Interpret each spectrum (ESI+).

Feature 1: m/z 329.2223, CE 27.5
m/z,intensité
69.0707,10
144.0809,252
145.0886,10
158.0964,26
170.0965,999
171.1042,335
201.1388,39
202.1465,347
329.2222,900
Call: The ion is C20H29N2O2+. (p = 0.97).
Peak formulas, by exact mass: 329.2222 precursor; 202.1465 C13H18N2+•; 171.1042 C12H13N+•; 170.0965 C12H12N+ (loss of C8H17NO2); 144.0809 C10H10N+ (loss of C10H19NO2)

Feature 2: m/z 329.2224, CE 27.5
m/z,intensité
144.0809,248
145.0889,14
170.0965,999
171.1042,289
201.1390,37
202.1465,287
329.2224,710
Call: The ion is C20H29N2O2+. (p = 0.97).
Peak formulas, by exact mass: 329.2224 precursor; 202.1465 C13H18N2+•; 171.1042 C12H13N+•; 170.0965 C12H12N+ (loss of C8H17NO2); 144.0809 C10H10N+ (loss of C10H19NO2)

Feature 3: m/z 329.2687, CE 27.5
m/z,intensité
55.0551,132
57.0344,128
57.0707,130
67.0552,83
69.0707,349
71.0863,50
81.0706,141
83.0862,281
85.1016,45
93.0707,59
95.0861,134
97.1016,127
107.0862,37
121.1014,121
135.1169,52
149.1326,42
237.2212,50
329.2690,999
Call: [M+H]+ of MG 16:1, C19H36O4. (p = 0.94).
Peak formulas, by exact mass: 329.2690 precursor; 237.2212 C16H29O+ (loss of C3H8O3); 149.1326 C11H17+ (loss of C8H20O4); 135.1169 C10H15+ (loss of C9H22O4); 121.1014 C9H13+; 107.0862 C8H11+; 97.1016 C7H13+; 95.0861 C7H11+; 93.0707 C7H9+; 85.1016 C6H13+; 83.0862 C6H11+; 81.0706 C6H9+; 71.0863 C5H11+; 69.0707 C5H9+; 67.0552 C5H7+; 57.0707 C4H9+; 57.0344 C3H5O+; 55.0551 C4H7+

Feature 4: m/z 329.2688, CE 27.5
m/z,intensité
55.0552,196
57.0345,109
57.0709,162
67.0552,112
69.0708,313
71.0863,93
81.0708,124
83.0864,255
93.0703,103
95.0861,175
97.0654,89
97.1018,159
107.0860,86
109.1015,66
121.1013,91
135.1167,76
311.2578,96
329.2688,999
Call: [M+H]+ of MG 16:1, C19H36O4. (p = 0.97).
Peak formulas, by exact mass: 329.2688 precursor; 311.2578 C19H35O3+ (loss of H2O); 135.1167 C10H15+ (loss of C9H22O4); 121.1013 C9H13+; 109.1015 C8H13+; 107.0860 C8H11+; 97.1018 C7H13+; 97.0654 C6H9O+; 95.0861 C7H11+; 93.0703 C7H9+; 83.0864 C6H11+; 81.0708 C6H9+; 71.0863 C5H11+; 69.0708 C5H9+; 67.0552 C5H7+; 57.0709 C4H9+; 57.0345 C3H5O+; 55.0552 C4H7+

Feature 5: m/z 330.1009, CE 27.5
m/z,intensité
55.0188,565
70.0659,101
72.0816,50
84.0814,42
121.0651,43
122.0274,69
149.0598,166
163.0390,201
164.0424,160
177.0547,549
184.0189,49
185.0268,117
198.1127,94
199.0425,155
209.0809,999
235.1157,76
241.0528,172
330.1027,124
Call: Ion C14H20NO6S+, likely [M+H]+ of C14H19NO6S; structure open. (p = 0.94).
Peak formulas, by exact mass: 330.1027 precursor; 241.0528 C11H13O4S+ (loss of C3H7NO2); 209.0809 C11H13O4+ (loss of C3H7NO2S); 199.0425 C9H11O3S+ (loss of C5H9NO3); 198.1127 C10H16NO3+ (loss of C4H4O3S); 185.0268 C8H9O3S+ (loss of C6H11NO3); 177.0547 C10H9O3+ (loss of C4H11NO3S); 163.0390 C9H7O3+ (loss of C5H13NO3S); 149.0598 C9H9O2+ (loss of C5H11NO4S); 122.0274 C3H8NO2S+; 121.0651 C8H9O+; 84.0814 C5H10N+; 72.0816 C4H10N+; 70.0659 C4H8N+; 55.0188 C3H3O+

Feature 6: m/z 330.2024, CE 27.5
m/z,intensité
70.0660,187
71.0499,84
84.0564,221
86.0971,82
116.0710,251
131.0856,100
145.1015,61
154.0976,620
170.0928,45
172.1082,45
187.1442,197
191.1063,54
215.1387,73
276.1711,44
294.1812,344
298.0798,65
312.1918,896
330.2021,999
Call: Ion C15H28N3O5+, likely [M+H]+ of C15H27N3O5; structure open. (p = 0.92).
Structure candidates for C15H27N3O5 [M+H]+, most likely first: CC(=CCCC(C(=O)O)C1CN(CC(O)CCO)C(=N)N1)CO 0.42; none of these 0.58
Peak formulas, by exact mass: 330.2021 precursor; 312.1918 C15H26N3O4+ (loss of H2O); 294.1812 C15H24N3O3+ (loss of 2 H2O); 276.1711 C15H22N3O2+ (loss of 3 H2O); 215.1387 C10H19N2O3+ (loss of C5H9NO2); 191.1063 C12H15O2+ (loss of C3H13N3O3); 187.1442 C9H19N2O2+ (loss of C6H9NO3); 172.1082 C7H14N3O2+ (loss of C8H14O3); 170.0928 C7H12N3O2+ (loss of C8H16O3); 154.0976 C7H12N3O+ (loss of C8H16O4); 145.1015 C11H13+ (loss of C4H15N3O5); 131.0856 C10H11+ (loss of C5H17N3O5); 116.0710 C5H10NO2+; 86.0971 C5H12N+; 84.0564 C3H6N3+; 71.0499 C4H7O+; 70.0660 C4H8N+

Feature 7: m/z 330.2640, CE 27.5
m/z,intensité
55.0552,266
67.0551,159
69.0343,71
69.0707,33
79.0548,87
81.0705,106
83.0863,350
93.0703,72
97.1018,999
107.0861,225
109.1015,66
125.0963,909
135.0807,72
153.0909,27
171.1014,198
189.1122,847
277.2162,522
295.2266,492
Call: Ion C18H36NO4+, likely [M+NH4]+ of C18H32O4; structure open. Likely class: Fatty Acyls. (p = 0.73).
Structure candidates for C18H32O4 [M+NH4]+, most likely first: 9-[(Z)-non-2-enoxy]-9-oxononanoic acid, CCCCCCC=CCOC(=O)CCCCCCCC(=O)O 0.49; none of these 0.51
Peak formulas, by exact mass: 295.2266 C18H31O3+ (loss of H2O + NH3); 277.2162 C18H29O2+ (loss of 2 H2O + NH3); 189.1122 C9H17O4+ (loss of C9H19N); 171.1014 C9H15O3+ (loss of C9H21NO); 135.0807 C9H11O+ (loss of C9H25NO3); 125.0963 C8H13O+; 109.1015 C8H13+; 107.0861 C8H11+; 97.1018 C7H13+; 93.0703 C7H9+; 83.0863 C6H11+; 81.0705 C6H9+; 79.0548 C6H7+; 69.0343 C4H5O+; 67.0551 C5H7+; 55.0552 C4H7+

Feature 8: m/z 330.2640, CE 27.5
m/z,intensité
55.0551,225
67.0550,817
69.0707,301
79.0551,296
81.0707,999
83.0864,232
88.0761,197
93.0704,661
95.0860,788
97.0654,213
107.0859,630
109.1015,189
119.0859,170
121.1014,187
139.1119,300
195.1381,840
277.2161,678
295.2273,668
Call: Ion C18H36NO4+, likely [M+NH4]+ of C18H32O4; structure open. (p = 0.91).
Peak formulas, by exact mass: 295.2273 C18H31O3+ (loss of H2O + NH3); 277.2161 C18H29O2+ (loss of 2 H2O + NH3); 139.1119 C9H15O+ (loss of C9H21NO3); 121.1014 C9H13+; 119.0859 C9H11+; 109.1015 C8H13+; 107.0859 C8H11+; 97.0654 C6H9O+; 95.0860 C7H11+; 93.0704 C7H9+; 83.0864 C6H11+; 81.0707 C6H9+; 79.0551 C6H7+; 69.0707 C5H9+; 67.0550 C5H7+; 55.0551 C4H7+

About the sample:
Organism listed for the study: Selaginella moellendorffii
MS platform: Q Exactive
Study: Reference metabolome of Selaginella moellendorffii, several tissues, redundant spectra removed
